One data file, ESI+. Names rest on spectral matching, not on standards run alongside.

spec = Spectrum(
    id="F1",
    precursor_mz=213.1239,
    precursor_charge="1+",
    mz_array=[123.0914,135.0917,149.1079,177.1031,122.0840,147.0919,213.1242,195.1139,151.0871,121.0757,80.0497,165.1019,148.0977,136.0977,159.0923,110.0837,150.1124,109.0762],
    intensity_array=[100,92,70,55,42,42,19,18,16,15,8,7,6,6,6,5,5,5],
    ann=["C7H11N2+ (loss of C3H6O3)","C8H11N2+ (loss of C2H6O3)","C9H13N2+ (loss of CH2O2 + H2O)","C10H13N2O+ (loss of 2 H2O)","C7H10N2+•","C9H11N2+ (loss of CH6O3)","precursor","C10H15N2O2+ (loss of H2O)","C8H11N2O+ (loss of C2H6O2)","C7H9N2+ (loss of C3H8O3)","C5H6N+","C9H13N2O+ (loss of CH4O2)","","","C10H11N2+ (loss of 3 H2O)","","","C6H9N2+"]
)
Ion formula C10H17N2O3+; adduct and structure open. Estimated probability 1.00. Eluted at 1.2 min.

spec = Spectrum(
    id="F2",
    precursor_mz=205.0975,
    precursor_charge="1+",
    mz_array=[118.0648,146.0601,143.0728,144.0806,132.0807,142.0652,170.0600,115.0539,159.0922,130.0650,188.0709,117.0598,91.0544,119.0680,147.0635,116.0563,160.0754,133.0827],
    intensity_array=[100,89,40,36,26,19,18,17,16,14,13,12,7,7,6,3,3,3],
    ann=["C8H8N+ (*c1c[nH]c2ccccc12)","C9H8NO+ (loss of C2H5NO)","C10H9N+•","C10H10N+ (loss of CH3NO2)","C9H10N+ (*Cc1c[nH]c2ccccc12)","C10H8N+ (loss of CH5NO2)","C11H8NO+ (loss of H2O + NH3)","C9H7+ (loss of C2H6N2O2)","C10H11N2+ tryptophan immonium","C9H8N+ indolylmethyl (quinolinium)","C11H10NO2+ (loss of NH3)","","C7H7+","","","","",""]
)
[M+H]+ of Tryptophan (C11H12N2O2); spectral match. NC(Cc1c[nH]c2ccccc12)C(=O)O Stereochemistry is not determined. Eluted at 1.3 min.

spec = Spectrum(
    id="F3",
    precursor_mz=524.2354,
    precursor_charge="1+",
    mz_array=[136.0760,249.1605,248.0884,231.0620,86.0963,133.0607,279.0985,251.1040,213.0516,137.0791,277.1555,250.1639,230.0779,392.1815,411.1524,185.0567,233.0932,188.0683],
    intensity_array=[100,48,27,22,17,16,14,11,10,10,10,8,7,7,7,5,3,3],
    ann=["C8H10NO+","C14H21N2O2+","C8H14N3O6+","C8H11N2O6+","C5H12N+","C4H9N2O3+","C13H15N2O5+","C12H15N2O4+","C8H9N2O5+","","C15H21N2O3+","","C8H12N3O5+","C19H26N3O6+","C17H23N4O8+","C7H9N2O4+","",""]
)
Ion C23H34N5O9+, likely [M+H]+ of C23H33N5O9; structure open. Estimated probability 1.00. Eluted at 1.3 min.

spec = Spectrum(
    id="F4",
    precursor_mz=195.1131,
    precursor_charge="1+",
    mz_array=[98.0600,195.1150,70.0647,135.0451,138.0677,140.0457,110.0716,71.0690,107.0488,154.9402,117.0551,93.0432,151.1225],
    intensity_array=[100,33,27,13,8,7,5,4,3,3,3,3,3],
    ann=["C5H8NO+ (loss of C5H7NO)","precursor","C4H8N+","","","","","","","","","",""]
)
Ion formula C10H15N2O2+; adduct and structure open. Estimated probability 1.00. Eluted at 1.5 min.

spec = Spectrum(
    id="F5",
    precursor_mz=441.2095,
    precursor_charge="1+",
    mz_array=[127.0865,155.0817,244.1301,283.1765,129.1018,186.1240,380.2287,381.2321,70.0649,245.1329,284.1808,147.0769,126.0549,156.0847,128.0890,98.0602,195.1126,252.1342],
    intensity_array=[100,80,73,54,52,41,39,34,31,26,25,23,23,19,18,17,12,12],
    ann=["C6H11N2O+","","C10H18N3O4+","","C6H13N2O+","C8H16N3O2+","","","C4H8N+","","","C5H11N2O3+","C6H8NO2+","","","C5H8NO+","C10H15N2O2+","C12H18N3O3+"]
)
Ion C18H29N6O7+, likely [M+H]+ of C18H28N6O7; structure open. Estimated probability 0.93. Eluted at 1.8 min.
Structure candidates for C18H28N6O7 [M+H]+, most likely first: NC(=O)CCC(NC(=O)C1CCCN1C(=O)C1CCCN1C(=O)CNC(N)=O)C(=O)O (in silico), p=0.17; other, p=0.83

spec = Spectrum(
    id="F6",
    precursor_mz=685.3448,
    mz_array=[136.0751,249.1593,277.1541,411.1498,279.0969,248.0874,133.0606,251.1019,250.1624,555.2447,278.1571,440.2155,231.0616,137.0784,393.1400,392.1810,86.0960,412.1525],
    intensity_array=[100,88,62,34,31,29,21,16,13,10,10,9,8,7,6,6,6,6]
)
No annotation. Eluted at 2.9 min.

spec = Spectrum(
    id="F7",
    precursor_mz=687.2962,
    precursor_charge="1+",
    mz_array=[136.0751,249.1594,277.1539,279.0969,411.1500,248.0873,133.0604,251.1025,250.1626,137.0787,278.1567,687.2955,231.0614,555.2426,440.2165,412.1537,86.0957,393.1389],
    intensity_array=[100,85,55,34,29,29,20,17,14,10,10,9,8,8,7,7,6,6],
    ann=["C8H10NO+","C14H21N2O2+","C15H21N2O3+","C13H15N2O5+","C17H23N4O8+","C8H14N3O6+","C4H9N2O3+","C12H15N2O4+","","","","precursor","","","","","C5H12N+",""]
)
Ion C32H43N6O11+, likely [M+H]+ of C32H42N6O11; structure open. Estimated probability 0.96. Eluted at 2.9 min.
Structure candidates for C32H42N6O11 [M+H]+, most likely first: CC(C)CC(NC(=O)C(N)Cc1ccc(O)cc1)C(=O)NC(Cc1ccc(O)cc1)C(=O)NC(CC(=O)O)C(=O)NC(CC(N)=O)C(=O)O, p=0.30; CCC(C)C(NC(=O)C(N)Cc1ccc(O)cc1)C(=O)NC(Cc1ccc(O)cc1)C(=O)NC(CC(=O)O)C(=O)NC(CC(N)=O)C(=O)O (in silico), p=0.05; other, p=0.65

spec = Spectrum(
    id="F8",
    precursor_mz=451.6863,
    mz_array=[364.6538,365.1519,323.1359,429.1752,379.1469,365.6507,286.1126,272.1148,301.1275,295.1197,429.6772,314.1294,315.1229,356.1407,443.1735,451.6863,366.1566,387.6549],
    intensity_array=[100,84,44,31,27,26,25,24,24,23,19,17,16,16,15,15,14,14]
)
No confident match or formula. Eluted at 3.0 min.

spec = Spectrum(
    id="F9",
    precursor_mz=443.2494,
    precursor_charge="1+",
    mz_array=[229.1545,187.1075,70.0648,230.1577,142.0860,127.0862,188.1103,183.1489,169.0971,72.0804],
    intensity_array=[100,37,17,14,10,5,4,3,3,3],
    ann=["C11H21N2O3+","C8H15N2O3+","C4H8N+","","C7H12NO2+","C6H11N2O+","","","",""]
)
Ion C20H35N4O7+, likely [M+H]+ of C20H34N4O7; structure open. Estimated probability 0.98. Eluted at 3.1 min.
Structure candidates for C20H34N4O7 [M+H]+, most likely first: CC(C)CC(NC(=O)C1CCCN1C(=O)C(NC(=O)C(N)CC(=O)O)C(C)C)C(=O)O (in silico), p=0.07; CCC(C)C(NC(=O)C1CCCN1C(=O)C(NC(=O)C(N)CC(=O)O)C(C)C)C(=O)O (in silico), p=0.04; other, p=0.89

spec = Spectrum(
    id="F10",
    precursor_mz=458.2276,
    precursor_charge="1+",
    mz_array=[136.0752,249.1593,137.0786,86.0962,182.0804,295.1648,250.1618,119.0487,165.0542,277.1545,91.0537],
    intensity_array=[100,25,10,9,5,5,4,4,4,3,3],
    ann=["C8H10NO+","C14H21N2O2+","","C5H12N+","C9H12NO3+","C15H23N2O4+","","","","",""]
)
Ion C24H32N3O6+, likely [M+H]+ of C24H31N3O6; structure open. Estimated probability 0.99. Eluted at 3.1 min.
Structure candidates for C24H31N3O6 [M+H]+, most likely first: Tyr-Leu-Tyr, CC(C)CC(NC(=O)C(N)Cc1ccc(O)cc1)C(=O)NC(Cc1ccc(O)cc1)C(=O)O, p=0.45; other, p=0.55

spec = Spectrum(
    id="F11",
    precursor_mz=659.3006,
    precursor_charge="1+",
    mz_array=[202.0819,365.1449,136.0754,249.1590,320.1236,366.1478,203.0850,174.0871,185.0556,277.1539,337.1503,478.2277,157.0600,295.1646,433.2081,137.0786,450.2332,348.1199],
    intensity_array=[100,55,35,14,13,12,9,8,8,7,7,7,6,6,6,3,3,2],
    ann=["C7H12N3O4+","","C8H10NO+","C14H21N2O2+","C15H18N3O5+","","","C6H12N3O3+","C7H9N2O4+","C15H21N2O3+","","","C6H9N2O3+","C15H23N2O4+","","","",""]
)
Ion C31H43N6O10+, likely [M+H]+ of C31H42N6O10; structure open. Estimated probability 0.93. Eluted at 3.2 min.
Structure candidates for C31H42N6O10 [M+H]+, most likely first: CC(C)CC(NC(=O)C(Cc1ccc(O)cc1)NC(=O)C(CC(N)=O)NC(=O)C(N)CO)C(=O)NC(Cc1ccc(O)cc1)C(=O)O (in silico), p=0.11; other, p=0.89

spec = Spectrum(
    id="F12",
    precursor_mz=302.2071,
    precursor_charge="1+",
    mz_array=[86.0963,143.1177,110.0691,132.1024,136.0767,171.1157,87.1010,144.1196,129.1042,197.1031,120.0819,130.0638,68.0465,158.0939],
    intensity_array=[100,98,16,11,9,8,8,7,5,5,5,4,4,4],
    ann=["C5H12N+","C7H15N2O+","","C6H14NO2+","C8H10NO+","","","","","","","","",""]
)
Ion C14H28N3O4+, likely [M+H]+ of C14H27N3O4; structure open. Estimated probability 0.96. Eluted at 3.2 min.
Structure candidates for C14H27N3O4 [M+H]+, most likely first: Gly-Ile-Ile, CCC(C)C(NC(=O)C(NC(=O)CN)C(C)CC)C(=O)O, p=0.17; Gly-Leu-Ile, CCC(C)C(NC(=O)C(CC(C)C)NC(=O)CN)C(=O)O, p=0.05; Gly-Ile-Leu, CCC(C)C(NC(=O)CN)C(=O)NC(CC(C)C)C(=O)O, p=0.04; other, p=0.74

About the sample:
Sample origin: Homo sapiens
Instrument: maXis
Time: time point 7
Extract: methanol
Material: saliva
Project: SEED - Saliva Metabolomics
Keywords: SEED, Saliva
Accession: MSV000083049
